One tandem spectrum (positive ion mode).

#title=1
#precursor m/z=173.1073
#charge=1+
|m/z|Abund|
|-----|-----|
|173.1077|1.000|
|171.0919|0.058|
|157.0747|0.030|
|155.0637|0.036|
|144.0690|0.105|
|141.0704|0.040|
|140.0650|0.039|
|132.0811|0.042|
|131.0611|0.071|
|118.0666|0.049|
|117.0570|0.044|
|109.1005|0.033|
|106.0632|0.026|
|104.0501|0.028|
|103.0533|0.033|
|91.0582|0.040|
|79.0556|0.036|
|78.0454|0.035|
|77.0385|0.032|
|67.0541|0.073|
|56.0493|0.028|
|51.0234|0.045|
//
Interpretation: Ion formula C11H13N2+; adduct and structure open. Estimated probability 0.98. It comes off at 1273 s.
Assigned peaks: 51.0234 C4H3+; 56.0493 C3H6N+; 67.0541 C5H7+; 77.0385 C6H5+; 103.0533 C8H7+; 104.0501 C7H6N+; 117.0570 C8H7N+•; 131.0611 C8H7N2+; 132.0811 C9H10N+; 144.0690 C9H8N2+•; 173.1077 C11H13N2+ precursor

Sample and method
Organism or sample type: Pseudomonas aeruginosa
Instrument: timsTOF Pro
Sample metadata: extract: methanol; medium: LB medium; method: reversed-phase C18 LC-MS, ESI positive, timsTOF Pro; time: grown to OD600 about 2; strain: isolate F2030; material: bacterial cell pellet
Dataset: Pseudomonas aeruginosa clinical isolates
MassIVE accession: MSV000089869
